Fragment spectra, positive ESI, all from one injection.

Scan(spectrumId="F1", parentMz=370.3310, chargeState="1+", mz=[95.085,97.101,99.080,109.101,111.117,113.096,121.101,123.117,125.132,127.112,137.133,141.128,151.148,165.164,305.320,323.331,328.321,334.311,339.327,340.357,352.321,370.334], intensity=[41,58,8,39,32,12,5,25,8,11,12,9,9,4,11,9,15,27,4,30,26,100], ion=["C7H11+","C7H13+","C6H11O+","C8H13+","C8H15+","C7H13O+","C9H13+","C9H15+","C9H17+","C8H15O+","C10H17+","C9H17O+","C11H19+","C12H21+","","","C20H42NO2+ loss of C2H2O","C22H40NO+ loss of 2 H2O","","","C22H42NO2+ loss of H2O","precursor"])
Result: C22H44NO3+; most likely C22H43NO3 as [M+H]+. No structure assigned. (p = 0.95). RT = 32.7 min

Scan(spectrumId="F2", parentMz=342.3367, chargeState="1+", mz=[134.847,153.863,256.264,282.316,284.864,284.978,298.309,311.294,315.390,324.365], intensity=[31,26,31,32,31,28,84,100,28,32], ion=["","","C16H34NO+ loss of C5H10O","C19H40N+ loss of C2H4O2","","","C19H40NO+ loss of C2H4O","C20H39O2+ loss of CH5N","",""])
Result: Ion formula C21H44NO2+; adduct and structure open. (p = 0.95). RT = 39.3 min

Scan(spectrumId="F3", parentMz=267.2320, chargeState="1+", mz=[95.085,97.101,109.101,111.117,113.060,123.117,137.096,137.133,141.091,151.112,151.148,155.107,165.128,165.164,179.143,183.138,193.159,221.227,224.979,231.211,249.222,267.232], intensity=[15,6,12,5,6,17,5,24,20,6,12,7,16,9,15,28,6,14,16,10,58,100], ion=["C7H11+","C7H13+","C8H13+","C8H15+","C6H9O2+","C9H15+","C9H13O+","C10H17+","C8H13O2+","C10H15O+","C11H19+","C9H15O2+","C11H17O+","C12H21+","C12H19O+ loss of C5H12O","C11H19O2+ loss of C6H12","C13H21O+ loss of C4H10O","C16H29+ loss of CH2O2","","C17H27+ loss of 2 H2O","C17H29O+ loss of H2O","precursor"])
Result: C17H31O2+; most likely C17H30O2 as [M+H]+. No structure assigned. (p = 0.75). RT = 19.4 min.
Possible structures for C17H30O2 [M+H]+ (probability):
4-dodecyl-2-methyl-2H-furan-5-one, CCCCCCCCCCCCC1=CC(C)OC1=O: 22%
Capensifuranone, CCCC(C)CC(C)CC(C)C1OC(=O)C(C)=C1C: 7%
2-heptyl-4-hexyl-2H-furan-5-one, CCCCCCCC1C=C(CCCCCC)C(=O)O1: 6%
none of these: 65%

Scan(spectrumId="F4", parentMz=275.2734, chargeState="1+", mz=[93.070,95.085,97.101,107.085,109.101,111.117,121.101,123.117,128.953,135.117,137.133,149.133,151.148,163.148,165.163,177.164,179.178,191.179,193.194,205.195,219.211,275.274], intensity=[11,23,18,38,37,11,84,19,33,71,11,65,11,52,8,44,5,100,5,35,20,92], ion=["C7H9+","C7H11+","C7H13+","C8H11+","C8H13+","C8H15+","C9H13+","C9H15+","","C10H15+","C10H17+","C11H17+","C11H19+","C12H19+","C12H21+","C13H21+ loss of C7H14","","C14H23+ loss of C6H12","C14H25+ loss of C6H10","C15H25+ loss of C5H10","C16H27+ loss of C4H8","precursor"])
Result: Ion formula C20H35+; adduct and structure open. Likely class: Unsaturated hydrocarbons. (p = 1.00). RT = 27.4 min

Scan(spectrumId="F5", parentMz=295.2635, chargeState="1+", mz=[95.085,97.101,99.080,109.101,111.117,113.059,123.117,137.096,137.133,141.091,151.148,155.107,165.163,169.122,179.179,193.158,211.169,249.258,259.241,277.252,277.289,295.263], intensity=[13,12,4,22,11,5,22,4,15,4,14,4,10,5,6,4,4,8,4,14,5,100], ion=["C7H11+","C7H13+","C6H11O+","C8H13+","C8H15+","C6H9O2+","C9H15+","C9H13O+","C10H17+","C8H13O2+","C11H19+","C9H15O2+","C12H21+","C10H17O2+","C13H23+","C13H21O+","C13H23O2+ loss of C6H12","C18H33+ loss of CH2O2","C19H31+ loss of 2 H2O","C19H33O+ loss of H2O","","precursor"])
Result: Ion formula C19H35O2+; adduct and structure open. (p = 0.99). RT = 23.8 min

Scan(spectrumId="F6", parentMz=300.2895, chargeState="1+", mz=[154.042,201.987,238.253,270.279,282.278,282.316,300.289], intensity=[4,4,16,52,8,22,100], ion=["","","C16H32N+ loss of C2H6O2","C17H36NO+ loss of CH2O","C18H36NO+ loss of H2O","","precursor"])
Result: C18H38NO2+; most likely C18H37NO2 as [M+H]+. No structure assigned. (p = 0.96). RT = 27.7 min

Scan(spectrumId="F7", parentMz=453.4417, chargeState="1+", mz=[95.085,103.847,110.891,128.954,131.850,191.108,278.920,308.967,338.961,411.212,435.322,435.431,436.413,438.352,453.443], intensity=[25,4,5,8,5,8,4,5,5,6,7,100,33,5,72], ion=["C7H11+","","","","","","","","","","","C28H55N2O+ loss of H2O","","","precursor"])
Result: Ion formula C28H57N2O2+; adduct and structure open. (p = 0.98). RT = 29.3 min

Scan(spectrumId="F8", parentMz=744.5858, chargeState="1+", mz=[97.101,117.091,125.000,131.071,133.086,177.113,184.073,197.084,446.046,523.180], intensity=[4,4,3,2,40,11,100,2,2,2], ion=["","","","","","","C5H15NO4P+","","",""])
Result: ether phosphatidylcholine; PC O-34:2; C42H82NO7P; [M+H]+. RT = 25.8 min

Scan(spectrumId="F9", parentMz=570.3561, chargeState="1+", mz=[104.107,133.086,177.113,184.073,258.110,371.227,552.344,553.429,570.354], intensity=[45,19,6,100,2,4,12,3,41], ion=["C5H14NO+","","","C5H15NO4P+","","","C30H51NO6P+ loss of H2O","","precursor"])
Result: [M+H]+ of LPC 22:5, C30H52NO7P (rule-based lipid annotation). RT = 17.5 min

Scan(spectrumId="F10", parentMz=355.2269, chargeState="1+", mz=[107.049,121.028,135.044,135.080,149.060,149.096,151.076,161.097,163.075,163.111,177.091,189.128,191.143,197.115,205.159,215.143,233.154,266.999,285.009,299.164,327.194,355.227], intensity=[6,4,3,83,100,5,5,5,8,7,5,4,4,3,3,6,89,2,8,27,2,80], ion=["C7H7O+","C7H5O2+","","C9H11O+","C9H9O2+","C10H13O+","C9H11O2+","C11H13O+","C10H11O2+","C11H15O+","C11H13O2+","C13H17O+","","","","C15H19O+","C15H21O2+","","","C19H23O3+ loss of C4H8","","precursor"])
Result: Ion formula C23H31O3+; adduct and structure open. (p = 0.99). RT = 19.5 min

Scan(spectrumId="F11", parentMz=251.2372, chargeState="1+", mz=[95.085,97.065,97.101,107.085,109.101,111.117,121.101,123.117,125.096,135.117,137.133,139.112,149.133,153.127,163.148,167.143,177.164,193.195,233.079,233.227,241.988,251.237], intensity=[6,7,5,6,13,7,7,14,9,4,7,6,8,3,6,10,3,3,12,15,13,100], ion=["C7H11+","C6H9O+","C7H13+","C8H11+","C8H13+","C8H15+","C9H13+","C9H15+","C8H13O+","C10H15+","C10H17+","C9H15O+","C11H17+","C10H17O+ loss of C7H14","C12H19+ loss of C5H12O","C11H19O+ loss of C6H12","C13H21+ loss of C4H10O","C14H25+ loss of C3H6O","","C17H29+ loss of H2O","","precursor"])
Result: Ion formula C17H31O+; adduct and structure open. (p = 0.99). RT = 20.8 min

Scan(spectrumId="F12", parentMz=382.3682, chargeState="1+", mz=[95.086,113.060,117.121,127.097,148.029,206.140,270.317,282.317,283.777,292.823,322.347,323.331,340.354,352.358,354.374,364.357,382.370], intensity=[4,8,2,2,2,3,6,8,2,2,100,48,4,4,7,19,54], ion=["","C6H9O2+","","","","","","","","","C22H44N+ loss of C2H4O2","C22H43O+ loss of C2H5NO","","C23H46NO+ loss of CH2O","C23H48NO+ loss of CO","C24H46NO+ loss of H2O","precursor"])
Result: C24H48NO2+; most likely C24H47NO2 as [M+H]+. No structure assigned. (p = 0.94). RT = 35.3 min

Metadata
Source: Homo sapiens
Mass spectrometer: LTQ Orbitrap Velos
Time: 0 h
Material: primary lung fibroblasts
Treatment: icMERS-CoV infection
Method: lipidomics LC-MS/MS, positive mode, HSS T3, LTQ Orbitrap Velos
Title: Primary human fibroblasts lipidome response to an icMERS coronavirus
